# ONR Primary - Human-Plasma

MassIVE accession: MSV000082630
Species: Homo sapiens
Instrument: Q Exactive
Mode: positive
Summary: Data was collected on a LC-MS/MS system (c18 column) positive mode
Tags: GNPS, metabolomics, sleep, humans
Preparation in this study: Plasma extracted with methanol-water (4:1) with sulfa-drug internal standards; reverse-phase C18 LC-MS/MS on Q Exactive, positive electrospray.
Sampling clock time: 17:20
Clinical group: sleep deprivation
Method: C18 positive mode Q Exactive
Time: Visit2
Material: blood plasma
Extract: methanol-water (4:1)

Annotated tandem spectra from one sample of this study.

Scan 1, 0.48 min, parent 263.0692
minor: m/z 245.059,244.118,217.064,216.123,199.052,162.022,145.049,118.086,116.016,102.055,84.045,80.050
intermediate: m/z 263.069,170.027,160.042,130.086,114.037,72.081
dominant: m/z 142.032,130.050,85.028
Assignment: Likely formula C9H14N2O5S ([M+H]+, ion C9H15N2O5S+). Likely class: Carboxylic acids and derivatives. Confidence 0.82.
Fragment ions: m/z 263.069 C9H15N2O5S+ precursor | m/z 245.059 C9H13N2O4S+ (H2O lost) | m/z 217.064 C8H13N2O3S+ (CH2O2 lost) | m/z 170.027 C7H8NO2S+ (C2H7NO3 lost) | m/z 162.022 C5H8NO3S+ | m/z 160.042 C6H10NO2S+ | m/z 145.049 C6H9O4+ | m/z 142.032 C6H8NOS+ | m/z 130.086 C6H12NO2+ | m/z 130.050 C5H8NO3+ | m/z 118.086 C5H12NO2+ | m/z 116.016 C4H6NOS+ | m/z 114.037 C5H8NS+ | m/z 102.055 C4H8NO2+ | m/z 85.028 C4H5O2+ | m/z 84.045 C4H6NO+ | m/z 80.050 C5H6N+ | m/z 72.081 C4H10N+
Possible structures for C9H14N2O5S [M+H]+ (probability): 0.14 O=CCCC(=O)NC(CS)C(=O)NCC(=O)O (in silico) | 0.03 2-(1,3-thiazolidine-4-carbonylamino)pentanedioic acid, O=C(O)CCC(NC(=O)C1CSCN1)C(=O)O | 0.83 not listed

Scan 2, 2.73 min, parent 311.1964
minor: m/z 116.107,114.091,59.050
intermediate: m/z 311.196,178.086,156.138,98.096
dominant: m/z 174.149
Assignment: Tentative composition C16H27N2O4+. Confidence 0.75.
Fragment ions: m/z 311.196 C16H27N2O4+ precursor | m/z 178.086 C10H12NO2+ | m/z 174.149 C9H20NO2+ | m/z 156.138 C9H18NO+ | m/z 116.107 C6H14NO+ | m/z 114.091 C6H12NO+ | m/z 98.096 C6H12N+ | m/z 59.050 C3H7O+
Possible structures for C16H26N2O4 [M+H]+ (probability): 0.15 CC(O)CN(CC(C)O)CC(C)OC(=O)Nc1ccccc1 (in silico) | 0.85 not listed

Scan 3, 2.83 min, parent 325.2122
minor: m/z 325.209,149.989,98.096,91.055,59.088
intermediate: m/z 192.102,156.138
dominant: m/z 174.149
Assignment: Best formula C17H28N2O4 as [M+H]+; not identified further.
Fragment ions: m/z 325.209 C17H29N2O4+ precursor | m/z 192.102 C11H14NO2+ | m/z 174.149 C9H20NO2+ | m/z 156.138 C9H18NO+ | m/z 98.096 C6H12N+ | m/z 91.055 C7H7+

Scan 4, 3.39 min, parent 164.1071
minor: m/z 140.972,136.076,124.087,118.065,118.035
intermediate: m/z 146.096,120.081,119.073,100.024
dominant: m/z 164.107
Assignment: Likely formula C10H13NO ([M+H]+, ion C10H14NO+). Confidence 0.86.
Fragment ions: m/z 164.107 C10H14NO+ precursor | m/z 146.096 C10H12N+ (H2O lost) | m/z 136.076 C8H10NO+ (C2H4 lost) | m/z 120.081 C8H10N+ (C2H4O lost) | m/z 119.073 C8H9N+• | m/z 118.065 C8H8N+ (C2H6O lost)

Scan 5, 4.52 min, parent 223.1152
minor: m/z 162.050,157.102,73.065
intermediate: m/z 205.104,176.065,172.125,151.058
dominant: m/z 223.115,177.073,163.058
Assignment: Likely formula C13H18OS ([M+H]+, ion C13H19OS+). Likely class: Thiophenols. Confidence 0.92.
Fragment ions: m/z 223.115 C13H19OS+ precursor | m/z 205.104 C13H17S+ (H2O lost) | m/z 177.073 C11H13S+ (C2H6O lost) | m/z 176.065 C11H12S+• | m/z 172.125 C13H16+• | m/z 163.058 C10H11S+ (C3H8O lost) | m/z 157.102 C12H13+ (CH6OS lost) | m/z 151.058 C9H11S+ (C4H8O lost) | m/z 73.065 C4H9O+

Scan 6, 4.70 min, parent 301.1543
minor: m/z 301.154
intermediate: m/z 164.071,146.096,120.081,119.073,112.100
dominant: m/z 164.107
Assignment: Tentative composition C17H21N2O3+. Confidence 0.69.
Fragment ions: m/z 301.154 C17H21N2O3+ precursor | m/z 164.107 C10H14NO+ | m/z 164.071 C9H10NO2+ | m/z 146.096 C10H12N+ | m/z 120.081 C8H10N+ | m/z 119.073 C8H9N+•
Possible structures for C17H20N2O3 [M+H]+ (probability): 0.18 O=C(Nc1ccccc1)OCCN(CCO)c1ccccc1 (in silico) | 0.82 not listed

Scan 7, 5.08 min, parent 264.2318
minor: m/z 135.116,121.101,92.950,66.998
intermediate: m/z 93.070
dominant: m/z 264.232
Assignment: Composition C17H30NO+; not identified further. Confidence 0.97.
Fragment ions: m/z 264.232 C17H30NO+ precursor | m/z 135.116 C10H15+ | m/z 121.101 C9H13+ | m/z 93.070 C7H9+

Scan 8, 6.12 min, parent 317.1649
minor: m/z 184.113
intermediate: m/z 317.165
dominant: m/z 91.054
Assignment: Likely formula C21H20N2O ([M+H]+, ion C21H21N2O+). Confidence 0.97.
Fragment ions: m/z 317.165 C21H21N2O+ precursor | m/z 184.113 C13H14N+ | m/z 91.054 C7H7+
Possible structures for C21H20N2O [M+H]+ (probability): 0.48 N,N-dibenzyl-N'-phenylurea, O=C(Nc1ccccc1)N(Cc1ccccc1)Cc1ccccc1 | 0.03 O=C(NCc1ccccc1)N(Cc1ccccc1)c1ccccc1 | 0.49 not listed

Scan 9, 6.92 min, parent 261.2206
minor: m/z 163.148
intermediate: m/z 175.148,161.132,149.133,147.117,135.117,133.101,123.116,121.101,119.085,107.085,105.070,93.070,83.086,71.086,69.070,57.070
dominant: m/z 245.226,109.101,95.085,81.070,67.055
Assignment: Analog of 2,4,6-Tri-tert-butylphenol (CC(C)(C)c1cc(C(C)(C)C)c(O)c(C(C)(C)C)c1); mass difference -2.0157, -H2. (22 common, 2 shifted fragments) Ion C18H29O+, neutral C18H28O. Likely change: two fewer hydrogens (one more ring or double bond). The link is tentative.
Fragment ions: m/z 175.148 C13H19+ (C5H10O lost) | m/z 163.148 C12H19+ (C6H10O lost) | m/z 161.132 C12H17+ | m/z 149.133 C11H17+ | m/z 147.117 C11H15+ | m/z 135.117 C10H15+ | m/z 133.101 C10H13+ | m/z 123.116 C9H15+ | m/z 121.101 C9H13+ | m/z 119.085 C9H11+ | m/z 109.101 C8H13+ | m/z 107.085 C8H11+ | m/z 105.070 C8H9+ | m/z 95.085 C7H11+ | m/z 93.070 C7H9+ | m/z 83.086 C6H11+ | m/z 81.070 C6H9+ | m/z 69.070 C5H9+ | m/z 67.055 C5H7+ | m/z 57.070 C4H9+

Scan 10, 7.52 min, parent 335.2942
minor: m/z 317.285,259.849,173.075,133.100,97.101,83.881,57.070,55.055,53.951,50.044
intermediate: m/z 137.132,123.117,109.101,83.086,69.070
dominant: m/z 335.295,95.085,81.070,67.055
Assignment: Composition C22H39O2+; not identified further. Likely class: Fatty Acyls. Confidence 1.00.
Fragment ions: m/z 335.295 C22H39O2+ precursor | m/z 317.285 C22H37O+ (H2O lost) | m/z 137.132 C10H17+ | m/z 133.100 C10H13+ | m/z 123.117 C9H15+ | m/z 109.101 C8H13+ | m/z 97.101 C7H13+ | m/z 95.085 C7H11+ | m/z 83.086 C6H11+ | m/z 81.070 C6H9+ | m/z 69.070 C5H9+ | m/z 67.055 C5H7+ | m/z 57.070 C4H9+ | m/z 55.055 C4H7+
